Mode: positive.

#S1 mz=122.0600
'79.0544': 72 <C6H7+>
'82.0527': 77
'95.0491': 13 <C6H7O+>
'105.0335': 100 <C7H5O+>
'106.0368': 4
'122.0600': 93 <C7H8NO+ (precursor)>
Interpretation: The ion is C7H8NO+. Confidence 1.00. tR 3 s.

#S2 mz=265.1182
'83.0605': 4 <C4H7N2+>
'84.0445': 20 <C4H6NO+>
'91.0543': 16 <C7H7+ benzyl/tropylium>
'101.0712': 4 <C4H9N2O+>
'129.0658': 13 <C5H9N2O2+>
'130.0499': 100 <C5H8NO3+ from *C(CCC(N)=O)C(=O)O>
'136.0758': 15 <C8H10NO+ from *NC(=O)Cc1ccccc1>
'147.0766': 11 <C5H11N2O3+ from *NC(CCC(N)=O)C(=O)O>
Interpretation: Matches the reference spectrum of Phenylacetylglutamine. Formula C13H16N2O4, ion [M+H]+, structure NC(=O)CCC(NC(=O)Cc1ccccc1)C(=O)O. tR 3 s.

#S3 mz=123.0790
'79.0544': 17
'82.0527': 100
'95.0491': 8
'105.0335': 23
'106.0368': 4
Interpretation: No annotation. tR 6 s.

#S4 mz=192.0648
'91.0543': 4
'105.0699': 4 <C8H9+>
'128.1068': 8
'131.0855': 5
'133.0647': 15 <C9H9O+>
'133.1011': 4
'135.0442': 5 <C8H7O2+>
'145.1018': 5
'146.0600': 100 <C9H8NO+>
'174.0553': 4 <C10H8NO2+>
'192.0650': 13 <C10H10NO3+ (precursor)>
Interpretation: Likely formula C10H9NO3 ([M+H]+, ion C10H10NO3+). Confidence 0.95. tR 7 s.
Possible structures for C10H9NO3 [M+H]+ (probability): 0.11 5-hydroxyindole-3-acetic acid, O=C(O)Cc1c[nH]c2ccc(O)cc12 | 0.04 (2-oxo-2,3-dihydro-1H-indol-3-yl)acetic acid, O=C(O)CC1C(O)=Nc2ccccc21 | 0.85 something else

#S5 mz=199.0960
'69.0702': 32 <C5H9+>
'74.0967': 73
'83.0856': 24 <C6H11+>
'93.0700': 27 <C7H9+>
'95.0492': 41 <C6H7O+>
'97.1011': 20 <C7H13+>
'100.0757': 31
'123.0438': 23 <C7H7O2+>
'135.0801': 27 <C9H11O+>
'140.0468': 100 <C7H8O3+•>
'153.0909': 24 <C9H13O2+>
'155.0702': 26 <C8H11O3+>
'163.0755': 20 <C10H11O2+>
'181.0858': 33 <C10H13O3+>
Interpretation: Likely formula C10H14O4 ([M+H]+, ion C10H15O4+). Confidence 0.91. tR 8 s.

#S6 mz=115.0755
'55.0184': 8
'55.0547': 18 <C4H7+>
'69.0338': 13 <C4H5O+>
'69.0702': 100 <C5H9+>
'70.0654': 5
'70.0735': 5
'71.0495': 5 <C4H7O+>
'73.0287': 12
'73.0651': 17 <C4H9O+>
'86.0599': 4
'87.0442': 13 <C4H7O2+>
'97.0286': 7
'97.0648': 23 <C6H9O+>
'115.0755': 12 <C6H11O2+ (precursor)>
Interpretation: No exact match. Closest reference: Mevalolactone, CC1(O)CCOC(=O)C1 ([M+H]+ 131.0703), shifted by -15.9949 (-O). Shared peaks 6, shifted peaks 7. Formula C6H10O2, [M+H]+. Probably one oxygen fewer (a deoxy form); the site is not known. The link is tentative. tR 8 s.

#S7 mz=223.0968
'81.0702': 13 <C6H9+>
'93.0701': 16 <C7H9+>
'95.0857': 16 <C7H11+>
'107.0856': 14 <C8H11+>
'121.0650': 14 <C8H9O+>
'121.1013': 17 <C9H13+>
'131.0492': 89 <C9H7O+>
'135.0805': 16 <C9H11O+>
'137.0600': 40 <C8H9O2+>
'163.0754': 100 <C10H11O2+>
'163.1482': 14
'177.0915': 14 <C11H13O2+>
'181.0860': 14 <C10H13O3+>
'205.0863': 19 <C12H13O3+>
Interpretation: Likely formula C12H14O4 ([M+H]+, ion C12H15O4+). Confidence 0.88. tR 8 s.
Possible structures for C12H14O4 [M+H]+ (probability): 0.11 coniferyl acetate, COc1cc(C=CCOC(C)=O)ccc1O | 0.89 something else

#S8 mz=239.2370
'57.0704': 100 <C4H9+>
'67.0546': 33 <C5H7+>
'69.0702': 29 <C5H9+>
'71.0858': 56 <C5H11+>
'81.0701': 47 <C6H9+>
'83.0858': 30 <C6H11+>
'85.1013': 34 <C6H13+>
'95.0490': 19
'95.0856': 77 <C7H11+>
'109.0650': 16
'109.1012': 36 <C8H13+>
'134.0960': 29
'193.1224': 51
'221.1171': 38
Interpretation: The ion is C16H31O+. Confidence 1.00. tR 9 s.

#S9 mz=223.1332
'93.0700': 19 <C7H9+>
'95.0857': 18 <C7H11+>
'107.0856': 19 <C8H11+>
'121.0649': 15 <C8H9O+>
'121.1014': 16 <C9H13+>
'131.0492': 95
'137.0600': 31 <C8H9O2+>
'145.0650': 13 <C10H9O+>
'163.0755': 100 <C10H11O2+>
'163.1121': 13 <C11H15O+>
'181.0863': 13 <C10H13O3+>
'205.0866': 13
'205.1224': 15 <C13H17O2+>
'223.1309': 24 <C13H19O3+ (precursor)>
Interpretation: The ion is C13H19O3+. Confidence 0.99. tR 9 s.

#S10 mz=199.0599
'69.0702': 31 <C5H9+>
'74.0967': 77
'81.0700': 19 <C6H9+>
'83.0856': 27 <C6H11+>
'93.0698': 29 <C7H9+>
'95.0492': 42 <C6H7O+>
'100.0758': 20
'107.0855': 25
'123.0438': 27 <C7H7O2+>
'135.0805': 34
'140.0468': 100 <C7H8O3+•>
'153.0907': 25
'155.0704': 35 <C8H11O3+>
'181.0855': 26
Interpretation: Likely formula C9H10O5 ([M+H]+, ion C9H11O5+). Confidence 0.99. tR 10 s.
Possible structures for C9H10O5 [M+H]+ (probability): 0.12 Syringic acid, COc1cc(C(=O)O)cc(OC)c1O | 0.12 3-Hydroxy-4,5-dimethoxybenzoic acid, COc1cc(C(=O)O)cc(O)c1OC | 0.76 something else

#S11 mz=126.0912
'55.0548': 79 <C4H7+>
'67.0547': 25 <C5H7+>
'69.0701': 31 <C5H9+>
'69.9927': 31
'79.0544': 64 <C6H7+>
'81.0337': 34 <C5H5O+>
'81.0701': 75 <C6H9+>
'83.0857': 35 <C6H11+>
'99.0441': 51
'107.0492': 54
'109.0648': 28 <C7H9O+>
'110.0362': 23
'111.0442': 55
'126.0914': 100 <C7H12NO+ (precursor)>
Interpretation: The ion is C7H12NO+. Confidence 0.97. tR 12 s.

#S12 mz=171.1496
'55.0547': 74 <C4H7+>
'69.0702': 36 <C5H9+>
'72.0447': 53 <C3H6NO+>
'73.0287': 19
'79.0545': 22 <C6H7+>
'81.0701': 22 <C6H9+>
'83.0857': 66 <C6H11+>
'89.0710': 80 <C3H9N2O+>
'97.0647': 18 <C6H9O+>
'97.1013': 79 <C7H13+>
'107.0856': 29 <C8H11+>
'111.0442': 26
'125.0960': 28 <C8H13O+>
'171.1493': 100 <C9H19N2O+ (precursor)>
Interpretation: The ion is C9H19N2O+. Confidence 0.99. tR 14 s.

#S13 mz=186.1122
'55.0548': 10 <C4H7+>
'69.0703': 6 <C5H9+>
'83.0857': 85 <C6H11+>
'95.0856': 4
'98.0600': 6 <C5H8NO+>
'100.0758': 4 <C5H10NO+>
'111.0804': 10 <C7H11O+>
'125.0596': 4 <C7H9O2+>
'125.1074': 23
'126.0914': 100 <C7H12NO+>
'127.0948': 12
'143.1180': 11
'170.0577': 6
'186.1127': 6 <C9H16NO3+ (precursor)>
Interpretation: The ion is C9H16NO3+. Confidence 0.99. tR 15 s.

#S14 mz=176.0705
'82.0528': 7
'83.0606': 3
'93.0448': 3
'94.0527': 4
'95.0604': 3
'108.0681': 5
'130.0652': 100 <C9H8N+>
'131.0684': 6
'133.0648': 3
'134.0714': 14
'135.0793': 23
'176.0711': 9 <C10H10NO2+ (precursor)>
Interpretation: Likely formula C10H9NO2 ([M+H]+, ion C10H10NO2+). Likely class: Indoles and derivatives. Confidence 1.00. tR 15 s.
Possible structures for C10H9NO2 [M+H]+ (probability): 0.44 Indole-3-acetic acid, O=C(O)Cc1c[nH]c2ccccc12 | 0.56 something else

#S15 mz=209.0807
'91.0544': 9 <C7H7+>
'105.0336': 55 <C7H5O+>
'121.1011': 12 <C9H13+>
'123.0441': 23 <C7H7O2+>
'131.0493': 45 <C9H7O+>
'134.0600': 39
'135.0442': 42 <C8H7O2+>
'147.0444': 8 <C9H7O2+>
'149.0598': 100 <C9H9O2+>
'149.0955': 10
'162.0550': 13
'163.1121': 9
'167.0700': 9 <C9H11O3+>
'191.1060': 14
Interpretation: The ion is C11H13O4+. Confidence 0.92. tR 15 s.

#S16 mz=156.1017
'55.0547': 43 <C4H7+>
'67.0546': 55 <C5H7+>
'69.0702': 68 <C5H9+>
'81.0701': 46 <C6H9+>
'83.0857': 58 <C6H11+>
'95.0492': 45 <C6H7O+>
'95.0855': 67 <C7H11+>
'97.0649': 31 <C6H9O+>
'109.0649': 33 <C7H9O+>
'109.1013': 44
'111.0440': 40 <C6H7O2+>
'111.0806': 30 <C7H11O+>
'123.0442': 35
'156.1021': 100 <C8H14NO2+ (precursor)>
Interpretation: The ion is C8H14NO2+. Confidence 0.99. tR 20 s.

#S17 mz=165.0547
'67.0546': 14 <C5H7+>
'91.0543': 19 <C7H7+>
'95.0492': 21 <C6H7O+>
'95.0854': 10
'109.1014': 12
'119.0491': 31 <C8H7O+>
'119.0856': 15
'120.0810': 10
'123.0440': 37 <C7H7O2+>
'137.0600': 12 <C8H9O2+>
'137.0962': 13
'138.0549': 19
'147.0441': 100 <C9H7O2+>
'165.0544': 11 <C9H9O3+ (precursor)>
Interpretation: The ion is C9H9O3+. Possibly formed in the source. Confidence 1.00. tR 23 s.

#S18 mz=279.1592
'55.0547': 7 <C4H7+>
'57.0704': 11 <C4H9+>
'67.0547': 8 <C5H7+>
'71.0858': 11 <C5H11+>
'81.0700': 25 <C6H9+>
'83.0857': 6 <C6H11+>
'91.0544': 11 <C7H7+>
'93.0700': 9 <C7H9+>
'95.0855': 35 <C7H11+>
'109.1014': 8 <C8H13+>
'137.0957': 7 <C9H13O+>
'144.0657': 25
'149.0234': 100 <C8H5O3+>
'165.0909': 22 <C10H13O2+>
Interpretation: Likely formula C16H22O4 ([M+H]+, ion C16H23O4+). Confidence 0.99. tR 23 s.
Possible structures for C16H22O4 [M+H]+ (probability): 0.06 Dibutyl phthalate, CCCCOC(=O)c1ccccc1C(=O)OCCCC | 0.04 CC(=O)OCc1c(C)c(C)c(C)c(C)c1COC(C)=O | 0.04 Di-tert-butyl phthalate, CC(C)(C)OC(=O)c1ccccc1C(=O)OC(C)(C)C | 0.03 CC(=O)OCc1c(C)c(C)c(COC(C)=O)c(C)c1C | 0.03 1-[4-(1-acetyloxypropyl)phenyl]propyl acetate, CCC(OC(C)=O)c1ccc(C(CC)OC(C)=O)cc1 | 0.80 something else

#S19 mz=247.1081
'83.0605': 8 <C4H7N2+>
'84.0445': 65 <C4H6NO+>
'91.0543': 100 <C7H7+ benzyl/tropylium>
'101.0709': 4 <C4H9N2O+>
'102.0549': 7
'129.0658': 69 <C5H9N2O2+ from *NC1CCC(=O)NC1=O>
'130.0499': 11
'130.0659': 4
'136.0758': 68 <C8H10NO+ from *NC(=O)Cc1ccccc1>
'247.1081': 3 <C13H15N2O3+ (precursor)>
Interpretation: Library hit: Antineoplaston A10; C13H14N2O3; [M+H]+; O=C1CCC(NC(=O)Cc2ccccc2)C(=O)N1. tR 25 s.

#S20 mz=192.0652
'91.0542': 4
'105.0698': 3
'107.0491': 5 <C7H7O+>
'128.1071': 6
'131.0857': 5
'133.0648': 19 <C9H9O+>
'133.1012': 6
'135.0444': 5 <C8H7O2+>
'146.0601': 100 <C9H8NO+>
'147.0632': 4
'147.0804': 4
'192.0653': 11 <C10H10NO3+ (precursor)>
Interpretation: Likely formula C10H9NO3 ([M+H]+, ion C10H10NO3+). Confidence 0.96. tR 28 s.
Possible structures for C10H9NO3 [M+H]+ (probability): 0.11 5-hydroxyindole-3-acetic acid, O=C(O)Cc1c[nH]c2ccc(O)cc12 | 0.04 (2-oxo-2,3-dihydro-1H-indol-3-yl)acetic acid, O=C(O)CC1C(O)=Nc2ccccc21 | 0.85 something else

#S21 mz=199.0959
'69.0702': 31 <C5H9+>
'74.0967': 77
'81.0702': 20 <C6H9+>
'83.0857': 22 <C6H11+>
'93.0699': 22 <C7H9+>
'95.0492': 36 <C6H7O+>
'100.0757': 29
'107.0856': 20 <C8H11+>
'123.0440': 26 <C7H7O2+>
'135.0804': 27 <C9H11O+>
'140.0468': 100 <C7H8O3+•>
'153.0914': 25 <C9H13O2+>
'155.0704': 31 <C8H11O3+>
'181.0859': 24 <C10H13O3+>
Interpretation: Likely formula C10H14O4 ([M+H]+, ion C10H15O4+). Confidence 0.90. tR 29 s.

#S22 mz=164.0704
'91.0544': 13 <C7H7+>
'95.0492': 10 <C6H7O+>
'105.0336': 20 <C7H5O+>
'106.0370': 29
'119.0491': 15 <C8H7O+>
'119.0856': 7
'122.0271': 7
'123.0440': 20 <C7H7O2+>
'136.0753': 10 <C8H10NO+>
'137.0598': 7 <C8H9O2+>
'146.0235': 13
'146.0601': 10 <C9H8NO+>
'147.0441': 52 <C9H7O2+>
'164.0707': 100 <C9H10NO2+ (precursor)>
Interpretation: The ion is C9H10NO2+. Confidence 1.00. tR 30 s.

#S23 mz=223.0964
'67.0546': 14 <C5H7+>
'81.0702': 18 <C6H9+>
'91.0544': 9 <C7H7+>
'93.0700': 22 <C7H9+>
'95.0857': 17 <C7H11+>
'121.0654': 14 <C8H9O+>
'121.1014': 17 <C9H13+>
'131.0493': 100 <C9H7O+>
'137.0598': 38 <C8H9O2+>
'149.0233': 17 <C8H5O3+>
'149.0961': 15 <C10H13O+>
'163.0756': 86 <C10H11O2+>
'205.1228': 17
'223.0965': 11 <C12H15O4+ (precursor)>
Interpretation: The ion is C12H15O4+. Confidence 1.00. tR 30 s.

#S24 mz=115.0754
'55.0183': 6 <C3H3O+>
'55.0548': 20 <C4H7+>
'57.0341': 6 <C3H5O+>
'59.0498': 3
'69.0338': 13 <C4H5O+>
'69.0702': 100 <C5H9+>
'71.0494': 3
'73.0286': 12 <C3H5O2+>
'73.0650': 17 <C4H9O+>
'79.0545': 7 <C6H7+>
'87.0443': 10 <C4H7O2+>
'97.0285': 8
'97.0649': 23 <C6H9O+>
'115.0754': 13 <C6H11O2+ (precursor)>
Interpretation: The ion is C6H11O2+. Confidence 1.00. tR 31 s.

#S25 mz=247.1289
'70.0291': 28 <C3H4NO+>
'72.0811': 74 <C4H10N+>
'74.0239': 16 <C2H4NO2+>
'84.0445': 42 <C4H6NO+>
'86.0965': 100 <C5H12N+>
'91.0542': 15 <C7H7+>
'118.0863': 64 <C5H12NO2+>
'129.0658': 12 <C5H9N2O2+>
'130.0499': 25 <C5H8NO3+>
'132.1019': 41 <C6H14NO2+>
'184.0968': 24 <C9H14NO3+>
'201.1233': 67 <C9H17N2O3+>
'230.1024': 17 <C10H16NO5+>
'247.1286': 28 <C10H19N2O5+ (precursor)>
Interpretation: The ion is C10H19N2O5+. Confidence 1.00. tR 33 s.

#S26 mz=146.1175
'71.0494': 6 <C4H7O+>
'72.0810': 2 <C4H10N+>
'76.0395': 17 <C2H6NO2+>
'84.0445': 1
'84.0809': 23 <C5H10N+>
'86.0601': 2 <C4H8NO+>
'91.0543': 2
'100.0757': 1 <C5H10NO+>
'104.0706': 8 <C4H10NO2+>
'119.0491': 3
'128.1070': 5 <C7H14NO+>
'129.1148': 10
'130.0499': 1
'146.1175': 100 <C7H16NO2+ (precursor)>
Interpretation: The ion is C7H16NO2+. Confidence 0.99. tR 34 s.

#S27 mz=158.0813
'55.0548': 32 <C4H7+>
'83.0493': 100 <C5H7O+>
'98.0601': 30 <C5H8NO+>
'112.1121': 9
'140.0706': 17 <C7H10NO2+>
Interpretation: The ion is C7H12NO3+. Possibly formed in the source. Confidence 1.00. tR 36 s.

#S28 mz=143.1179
'69.0338': 5 <C4H5O+>
'72.0811': 11 <C4H10N+>
'84.0809': 5 <C5H10N+>
'84.9598': 13
'97.0649': 4
'98.0601': 12 <C5H8NO+>
'100.0757': 49 <C5H10NO+>
'101.0790': 5
'102.9703': 3
'126.0914': 100 <C7H12NO+>
'131.0108': 3
'143.1179': 14 <C7H15N2O+ (precursor)>
Interpretation: The ion is C7H15N2O+. Confidence 1.00. tR 36 s.

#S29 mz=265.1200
'84.0445': 22 <C4H6NO+>
'85.0649': 6 <C5H9O+>
'91.0542': 13 <C7H7+ benzyl/tropylium>
'107.0491': 6 <C7H7O+>
'114.0550': 6 <C5H8NO2+>
'122.0269': 7
'129.0658': 11 <C5H9N2O2+>
'130.0499': 100 <C5H8NO3+ from *C(CCC(N)=O)C(=O)O>
'136.0757': 13 <C8H10NO+ from *NC(=O)Cc1ccccc1>
'147.0765': 8 <C5H11N2O3+ from *NC(CCC(N)=O)C(=O)O>
'189.0547': 8 <C11H9O3+>
'190.0623': 7
'201.0548': 8 <C12H9O3+>
'229.0498': 7
Interpretation: Phenylacetylglutamine, NC(=O)CCC(NC(=O)Cc1ccccc1)C(=O)O; C13H16N2O4, [M+H]+. No standard was run. Confidence 0.90. tR 38 s.
Possible structures for C13H16N2O4 [M+H]+ (probability): 0.90 Phenylacetylglutamine, NC(=O)CCC(NC(=O)Cc1ccccc1)C(=O)O | 0.10 something else

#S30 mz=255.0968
'80.0497': 10 <C5H6N+>
'81.0337': 15 <C5H5O+>
'84.0445': 40 <C4H6NO+>
'84.0809': 20 <C5H10N+>
'109.0284': 50 <C6H5O2+>
'126.0550': 18 <C6H8NO2+>
'130.0499': 100 <C5H8NO3+>
'150.0914': 15 <C9H12NO+>
'151.0865': 16 <C8H11N2O+>
'165.0647': 16
'167.1181': 10 <C9H15N2O+>
'168.1131': 13
'208.0821': 14
'238.0934': 13
Interpretation: The ion is C11H15N2O5+. Confidence 1.00. tR 39 s.

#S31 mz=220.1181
'69.0702': 3 <C5H9+>
'72.0447': 9 <C3H6NO+>
'85.0649': 7 <C5H9O+>
'90.0550': 100 <C3H8NO2+>
'95.0492': 4 <C6H7O+>
'98.0237': 7 <C4H4NO2+>
'103.0754': 8 <C5H11O2+ from *C(O)C(C)(C)CO>
'116.0342': 16 <C4H6NO3+ from *C(=O)NCCC(=O)O>
'124.0757': 11 <C7H10NO+>
'142.0863': 6 <C7H12NO2+>
'175.0867': 9
'184.0968': 24 <C9H14NO3+>
'202.1073': 34 <C9H16NO4+>
'220.1182': 33 <C9H18NO5+ (precursor)>
Interpretation: Neutral formula C9H17NO5 ([M+H]+); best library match pantothenic acid, SMILES C(=O)(NCCC(=O)O)C(O)C(C)(C)CO. tR 41 s.

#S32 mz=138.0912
'56.9653': 15
'81.0700': 4
'91.0543': 5 <C7H7+>
'93.0699': 10 <C7H9+>
'95.0492': 5 <C6H7O+>
'120.0445': 4
'121.0397': 10
'121.0648': 100 <C8H9O+>
'122.0680': 5
'138.0914': 12 <C8H12NO+ (precursor)>
Interpretation: The ion is C8H12NO+. Confidence 1.00. tR 42 s.

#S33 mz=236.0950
'55.0547': 25 <C4H7+>
'84.0445': 27 <C4H6NO+>
'86.9900': 9 <C3H3OS+>
'88.0394': 26 <C3H6NO2+>
'105.0005': 38 <C3H5O2S+>
'113.0420': 12 <C6H9S+>
'115.0754': 20 <C6H11O2+>
'122.0270': 30 <C3H8NO2S+>
'130.0499': 100 <C5H8NO3+>
'131.0525': 100 <C6H11OS+>
'159.0475': 13 <C7H11O2S+>
'164.0376': 10 <C5H10NO3S+>
'177.0580': 70 <C7H13O3S+>
'194.0845': 22 <C7H16NO3S+>
Interpretation: Likely formula C9H17NO4S ([M+H]+, ion C9H18NO4S+). Confidence 1.00. tR 43 s.
Possible structures for C9H17NO4S [M+H]+ (probability): 0.12 2-acetamido-3-(4-hydroxybutan-2-ylsulfanyl)propanoic acid, CC(=O)NC(CSC(C)CCO)C(=O)O | 0.05 CC(=O)NC(CSCC(C)CO)C(=O)O | 0.83 something else

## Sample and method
Species: Homo sapiens
Instrument: Q Exactive
Study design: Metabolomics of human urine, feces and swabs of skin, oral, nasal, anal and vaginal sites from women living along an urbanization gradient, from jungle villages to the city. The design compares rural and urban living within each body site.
Clinical group: healthy
Extract: methanol
Material: urine
Method: C18 positive ESI, Q Exactive
Study: Amerindians UrbanizationGradient
